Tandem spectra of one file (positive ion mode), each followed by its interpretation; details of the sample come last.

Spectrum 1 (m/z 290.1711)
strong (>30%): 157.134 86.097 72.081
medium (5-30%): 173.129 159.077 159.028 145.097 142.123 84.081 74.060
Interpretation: Likely formula C12H23N3O5 ([M+H]+, ion C12H24N3O5+). RT 0.4 min.
Possible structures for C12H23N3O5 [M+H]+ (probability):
  Leu-Ala-Ser, CC(C)CC(N)C(=O)NC(C)C(=O)NC(CO)C(=O)O, p=0.15
  not listed, p=0.85

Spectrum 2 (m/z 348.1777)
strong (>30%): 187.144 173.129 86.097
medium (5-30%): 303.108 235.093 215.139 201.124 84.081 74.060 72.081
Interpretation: Assigned ions: 215.139 C10H19N2O3+, 187.144 C9H19N2O2+, 173.129 C8H17N2O2+, 86.097 C5H12N+. Likely formula C14H25N3O7 ([M+H]+, ion C14H26N3O7+). RT 0.4 min.
Possible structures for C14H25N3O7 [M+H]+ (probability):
  Ile-Thr-Asp, CCC(C)C(N)C(=O)NC(C(=O)NC(CC(=O)O)C(=O)O)C(C)O, p=0.10
  Leu-Thr-Asp, CC(C)CC(N)C(=O)NC(C(=O)NC(CC(=O)O)C(=O)O)C(C)O, p=0.07
  not listed, p=0.83

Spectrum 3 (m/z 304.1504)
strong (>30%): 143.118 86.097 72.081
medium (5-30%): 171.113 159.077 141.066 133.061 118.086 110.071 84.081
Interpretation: Fragments: 171.113 C8H15N2O2+, 159.077 C6H11N2O3+, 143.118 C7H15N2O+, 86.097 C5H12N+, 84.081 C5H10N+, 72.081 C4H10N+. Likely formula C12H21N3O6 ([M+H]+, ion C12H22N3O6+). RT 0.4 min.
Possible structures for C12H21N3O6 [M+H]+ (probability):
  Gly-Ile-Asp, CCC(C)C(NC(=O)CN)C(=O)NC(CC(=O)O)C(=O)O, p=0.09
  Gly-Leu-Asp, CC(C)CC(NC(=O)CN)C(=O)NC(CC(=O)O)C(=O)O, p=0.04
  not listed, p=0.87

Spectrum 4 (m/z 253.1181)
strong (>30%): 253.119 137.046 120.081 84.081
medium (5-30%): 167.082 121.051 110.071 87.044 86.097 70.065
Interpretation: Peaks explained: 120.081 C8H10N+, 84.081 C5H10N+. Likely formula C12H16N2O4 ([M+H]+, ion C12H17N2O4+). RT 0.4 min.
Possible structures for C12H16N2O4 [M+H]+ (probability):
  CC(N)C(=O)NC(Cc1ccc(O)cc1)C(=O)O, p=0.06
  H-Phe-Ser-OH, NC(Cc1ccccc1)C(=O)NC(CO)C(=O)O, p=0.04
  H-Beta-Ala-Tyr-OH, NCCC(=O)NC(Cc1ccc(O)cc1)C(=O)O, p=0.04
  Ser-phe, NC(CO)C(=O)NC(Cc1ccccc1)C(=O)O, p=0.03
  not listed, p=0.83

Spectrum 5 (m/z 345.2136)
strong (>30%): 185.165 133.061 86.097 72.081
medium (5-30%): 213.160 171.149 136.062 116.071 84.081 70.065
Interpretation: Main product ions: 185.165 C10H21N2O+, 133.061 C4H9N2O3+, 86.097 C5H12N+, 72.081 C4H10N+. Likely formula C15H28N4O5 ([M+H]+, ion C15H29N4O5+). RT 0.4 min.

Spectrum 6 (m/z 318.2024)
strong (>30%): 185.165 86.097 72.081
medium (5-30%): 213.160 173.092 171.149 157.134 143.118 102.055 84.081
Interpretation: Main product ions: 185.165 C10H21N2O+, 157.134 C8H17N2O+, 86.097 C5H12N+, 72.081 C4H10N+. Likely formula C14H27N3O5 ([M+H]+, ion C14H28N3O5+). RT 0.4 min.

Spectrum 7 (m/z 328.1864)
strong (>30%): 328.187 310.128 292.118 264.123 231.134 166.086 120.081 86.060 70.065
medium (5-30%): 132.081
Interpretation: Peaks explained: 264.123 C14H18NO4+, 231.134 C10H19N2O4+, 166.086 C9H12NO2+, 120.081 C8H10N+, 86.060 C4H8NO+, 70.065 C4H8N+. Likely formula C15H25N3O5 ([M+H]+, ion C15H26N3O5+). RT 0.5 min.
Possible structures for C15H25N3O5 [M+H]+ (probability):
  CC(C)C(NC(=O)C1CC(O)CN1C(=O)C1CCCN1)C(=O)O (in silico), p=0.15
  not listed, p=0.85

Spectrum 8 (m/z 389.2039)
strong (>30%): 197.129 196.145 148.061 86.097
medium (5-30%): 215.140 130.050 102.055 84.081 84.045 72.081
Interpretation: Assigned ions: 197.129 C10H17N2O2+, 196.145 C10H18N3O+, 148.061 C5H10NO4+, 86.097 C5H12N+. Likely formula C16H28N4O7 ([M+H]+, ion C16H29N4O7+). RT 0.5 min.

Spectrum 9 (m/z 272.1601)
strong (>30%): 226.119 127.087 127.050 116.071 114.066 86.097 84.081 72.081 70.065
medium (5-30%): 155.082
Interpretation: Likely formula C12H21N3O4 ([M+H]+, ion C12H22N3O4+). RT 0.5 min.

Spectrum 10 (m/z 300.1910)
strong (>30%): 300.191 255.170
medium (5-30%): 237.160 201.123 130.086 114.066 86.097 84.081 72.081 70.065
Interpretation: Ion formula C14H26N3O4+; adduct and structure open. This ion alone may not settle the call. RT 0.5 min.

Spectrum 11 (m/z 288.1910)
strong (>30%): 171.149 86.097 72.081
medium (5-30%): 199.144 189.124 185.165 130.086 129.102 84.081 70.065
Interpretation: Fragments: 171.149 C9H19N2O+, 72.081 C4H10N+. Likely formula C13H25N3O4 ([M+H]+, ion C13H26N3O4+). RT 0.5 min.
Possible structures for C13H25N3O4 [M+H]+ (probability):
  Val-Val-Ala, CC(NC(=O)C(NC(=O)C(N)C(C)C)C(C)C)C(=O)O, p=0.27
  Val-Ala-Val, CC(NC(=O)C(N)C(C)C)C(=O)NC(C(=O)O)C(C)C, p=0.07
  not listed, p=0.66

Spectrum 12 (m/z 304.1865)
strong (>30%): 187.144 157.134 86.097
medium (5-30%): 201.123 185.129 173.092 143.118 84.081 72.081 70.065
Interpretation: Peaks explained: 187.144 C9H19N2O2+, 157.134 C8H17N2O+, 143.118 C7H15N2O+, 86.097 C5H12N+. Likely formula C13H25N3O5 ([M+H]+, ion C13H26N3O5+). Likely class: Polypeptides. RT 0.5 min.
Possible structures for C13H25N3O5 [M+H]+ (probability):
  Ile-Ala-Thr, CCC(C)C(N)C(=O)NC(C)C(=O)NC(C(=O)O)C(C)O, p=0.24
  Leu-Ala-Thr, CC(C)CC(N)C(=O)NC(C)C(=O)NC(C(=O)O)C(C)O, p=0.06
  not listed, p=0.70

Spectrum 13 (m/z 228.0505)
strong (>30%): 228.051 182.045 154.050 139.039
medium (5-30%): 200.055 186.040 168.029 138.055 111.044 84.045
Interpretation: Ion formula C9H10NO6+; adduct and structure open. RT 0.5 min.

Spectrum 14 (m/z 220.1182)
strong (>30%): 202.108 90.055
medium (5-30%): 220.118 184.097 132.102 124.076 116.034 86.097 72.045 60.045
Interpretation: Peaks explained: 202.108 C9H16NO4+, 184.097 C9H14NO3+, 116.034 C4H6NO3+, 90.055 C3H8NO2+. [M+H]+, C9H17NO5, CC(C)(CO)C(O)C(=O)NCCC(=O)O, pantothenic acid [level 2]. RT 0.5 min.

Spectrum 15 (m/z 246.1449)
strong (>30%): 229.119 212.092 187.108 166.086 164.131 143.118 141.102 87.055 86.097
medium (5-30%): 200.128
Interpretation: Assigned ions: 166.086 C9H12NO2+, 141.102 C7H13N2O+, 86.097 C5H12N+. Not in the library, but it fragments like aspartylleucine (CC(C)CC(NC(=O)C(N)CC(=O)O)C(=O)O) offset by -0.9840 = +HN -O. (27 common, 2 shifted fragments) So [M+H]+ of C10H19N3O4. The link is tentative. RT 0.5 min.

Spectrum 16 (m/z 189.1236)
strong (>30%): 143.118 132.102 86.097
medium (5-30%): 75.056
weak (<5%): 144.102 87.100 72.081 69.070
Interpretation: Peaks explained: 143.118 C7H15N2O+, 132.102 C6H14NO2+, 86.097 C5H12N+, 75.056 C2H7N2O+. Likely formula C8H16N2O3 ([M+H]+, ion C8H17N2O3+). Likely class: Carboxylic acids and derivatives. RT 0.5 min.
Possible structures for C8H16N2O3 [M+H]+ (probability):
  Gly-Ile, CCC(C)C(NC(=O)CN)C(=O)O, p=0.15
  Gly-Leu, CC(C)CC(NC(=O)CN)C(=O)O, p=0.12
  not listed, p=0.73

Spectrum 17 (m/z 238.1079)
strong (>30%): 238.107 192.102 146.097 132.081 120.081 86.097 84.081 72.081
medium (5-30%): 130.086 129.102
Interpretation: Fragment formulas: 192.102 C11H14NO2+, 120.081 C8H10N+. Likely formula C12H15NO4 ([M+H]+, ion C12H16NO4+). RT 0.5 min.
Possible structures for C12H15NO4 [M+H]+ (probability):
  2-[(2-methoxyacetyl)amino]-3-phenylpropanoic acid, COCC(=O)NC(Cc1ccccc1)C(=O)O, p=0.10
  2-(2-carboxyethylamino)-3-phenylpropanoic acid, O=C(O)CCNC(Cc1ccccc1)C(=O)O (in silico), p=0.05
  not listed, p=0.85

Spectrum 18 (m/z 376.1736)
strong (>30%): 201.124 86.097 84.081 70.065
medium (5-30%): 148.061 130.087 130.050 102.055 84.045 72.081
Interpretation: Peaks explained: 201.124 C9H17N2O3+, 86.097 C5H12N+. Likely formula C15H25N3O8 ([M+H]+, ion C15H26N3O8+). RT 0.6 min.
Possible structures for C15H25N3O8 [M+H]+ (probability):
  Asp-Ile-Glu, CCC(C)C(NC(=O)C(N)CC(=O)O)C(=O)NC(CCC(=O)O)C(=O)O, p=0.07
  Asp-Leu-Glu, CC(C)CC(NC(=O)C(N)CC(=O)O)C(=O)NC(CCC(=O)O)C(=O)O, p=0.05
  not listed, p=0.88

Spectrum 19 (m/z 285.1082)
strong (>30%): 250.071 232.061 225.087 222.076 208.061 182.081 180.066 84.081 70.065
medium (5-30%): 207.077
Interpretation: Ion formula C12H17N2O6+; adduct and structure open. RT 0.6 min.

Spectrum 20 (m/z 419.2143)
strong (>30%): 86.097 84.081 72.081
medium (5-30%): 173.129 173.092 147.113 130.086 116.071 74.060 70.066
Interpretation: Fragments: 86.097 C5H12N+, 84.081 C5H10N+, 72.081 C4H10N+, 70.066 C4H8N+. Likely formula C17H30N4O8 ([M+H]+, ion C17H31N4O8+). RT 0.6 min.

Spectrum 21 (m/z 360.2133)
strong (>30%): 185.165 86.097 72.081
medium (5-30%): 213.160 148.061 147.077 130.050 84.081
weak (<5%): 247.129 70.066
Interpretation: Peaks explained: 185.165 C10H21N2O+, 86.097 C5H12N+. Likely formula C16H29N3O6 ([M+H]+, ion C16H30N3O6+). RT 0.6 min.
Possible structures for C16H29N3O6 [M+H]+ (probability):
  Ile-Val-Glu, CCC(C)C(N)C(=O)NC(C(=O)NC(CCC(=O)O)C(=O)O)C(C)C, p=0.48
  Leu-Val-Glu, CC(C)CC(N)C(=O)NC(C(=O)NC(CCC(=O)O)C(=O)O)C(C)C, p=0.06
  Val-Ile-Glu, CCC(C)C(NC(=O)C(N)C(C)C)C(=O)NC(CCC(=O)O)C(=O)O, p=0.04
  not listed, p=0.42

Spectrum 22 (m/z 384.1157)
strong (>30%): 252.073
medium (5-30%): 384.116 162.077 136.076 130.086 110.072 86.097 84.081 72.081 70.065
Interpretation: Fragment formulas: 130.086 C6H12NO2+, 84.081 C5H10N+, 70.065 C4H8N+. S-N6-succinyladenosine, O=C(O)CC(Nc1ncnc2c1ncn2C1OC(CO)C(O)C1O)C(=O)O; C14H17N5O8, [M+H]+. No standard was run. RT 0.6 min.
Possible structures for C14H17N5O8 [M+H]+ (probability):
  S-N6-succinyladenosine, O=C(O)CC(Nc1ncnc2c1ncn2C1OC(CO)C(O)C1O)C(=O)O, p=0.91
  not listed, p=0.09

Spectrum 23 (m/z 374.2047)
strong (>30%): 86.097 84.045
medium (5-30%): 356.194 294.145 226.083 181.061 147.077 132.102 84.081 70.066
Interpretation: Peaks explained: 294.145 C14H20N3O4+, 226.083 C9H12N3O4+, 86.097 C5H12N+, 84.045 C4H6NO+. Likely formula C15H27N5O6 ([M+H]+, ion C15H28N5O6+). RT 0.6 min.

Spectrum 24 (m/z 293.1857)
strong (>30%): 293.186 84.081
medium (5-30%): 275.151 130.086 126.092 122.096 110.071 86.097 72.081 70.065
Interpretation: Peaks explained: 130.086 C6H12NO2+, 126.092 C7H12NO+, 122.096 C8H12N+, 86.097 C5H12N+, 84.081 C5H10N+, 72.081 C4H10N+. C16H25N2O3+ fits the precursor and fragments; [M+H]+ of C16H24N2O3. Structure not assigned. RT 0.6 min.

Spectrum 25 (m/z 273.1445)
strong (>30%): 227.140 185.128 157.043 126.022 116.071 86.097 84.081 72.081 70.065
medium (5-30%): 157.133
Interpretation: Main product ions: 227.140 C11H19N2O3+, 185.128 C9H17N2O2+, 116.071 C5H10NO2+, 86.097 C5H12N+, 84.081 C5H10N+, 70.065 C4H8N+. Likely formula C12H20N2O5 ([M+H]+, ion C12H21N2O5+). Likely class: Carboxylic acids and derivatives. RT 0.6 min.

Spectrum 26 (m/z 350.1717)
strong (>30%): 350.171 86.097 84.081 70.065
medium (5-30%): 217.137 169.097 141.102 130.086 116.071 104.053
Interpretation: Fragment formulas: 84.081 C5H10N+, 70.065 C4H8N+. Likely formula C17H23N3O5 ([M+H]+, ion C17H24N3O5+). RT 0.7 min.
Possible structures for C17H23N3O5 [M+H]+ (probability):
  Ala-Pro-Tyr, CC(N)C(=O)N1CCCC1C(=O)NC(Cc1ccc(O)cc1)C(=O)O, p=0.10
  not listed, p=0.90

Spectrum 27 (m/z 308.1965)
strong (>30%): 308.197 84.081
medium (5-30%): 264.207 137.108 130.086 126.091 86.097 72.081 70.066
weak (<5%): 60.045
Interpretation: Ion formula C16H26N3O3+; adduct and structure open. RT 0.7 min.
Possible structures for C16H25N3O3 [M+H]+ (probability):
  CC(=O)NC(CCCCn1c(C)nc2c1CCCC2)C(=O)O (in silico), p=0.09
  CC(=O)NC(CCCCn1ccnc1C1CCCC1)C(=O)O (in silico), p=0.04
  not listed, p=0.87

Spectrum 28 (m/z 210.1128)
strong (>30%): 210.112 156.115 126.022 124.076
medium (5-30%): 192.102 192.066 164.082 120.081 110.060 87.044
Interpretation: Fragments: 124.076 C7H10NO+, 87.044 C4H7O2+. Ion formula C11H16NO3+; adduct and structure open. RT 0.7 min.

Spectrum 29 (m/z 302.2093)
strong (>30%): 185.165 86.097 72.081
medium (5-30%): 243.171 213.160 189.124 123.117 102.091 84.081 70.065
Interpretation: Fragments: 243.171 C12H23N2O3+, 213.160 C11H21N2O2+, 185.165 C10H21N2O+, 102.091 C5H12NO+, 86.097 C5H12N+, 72.081 C4H10N+. Tentative composition C14H28N3O4+. RT 0.7 min.
Possible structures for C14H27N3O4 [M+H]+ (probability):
  Leu-Val-Ala, CC(C)CC(N)C(=O)NC(C(=O)NC(C)C(=O)O)C(C)C, p=0.09
  Leu-Ala-Val, CC(C)CC(N)C(=O)NC(C)C(=O)NC(C(=O)O)C(C)C, p=0.08
  Ile-Val-Ala, CCC(C)C(N)C(=O)NC(C(=O)NC(C)C(=O)O)C(C)C, p=0.06
  Val-Leu-Ala, CC(C)CC(NC(=O)C(N)C(C)C)C(=O)NC(C)C(=O)O, p=0.06
  Val-Ile-Ala, CCC(C)C(NC(=O)C(N)C(C)C)C(=O)NC(C)C(=O)O, p=0.06
  not listed, p=0.65

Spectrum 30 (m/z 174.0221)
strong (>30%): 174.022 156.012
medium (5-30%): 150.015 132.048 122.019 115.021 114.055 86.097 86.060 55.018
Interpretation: Main product ions: 156.012 C6H6NO2S+, 86.060 C4H8NO+, 55.018 C3H3O+. Likely formula C6H7NO3S ([M+H]+, ion C6H8NO3S+). RT 0.7 min.
Possible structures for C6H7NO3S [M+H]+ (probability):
  2-(1-hydroxyethyl)-1,3-thiazole-4-carboxylic acid, CC(O)c1nc(C(=O)O)cs1, p=0.18
  not listed, p=0.82
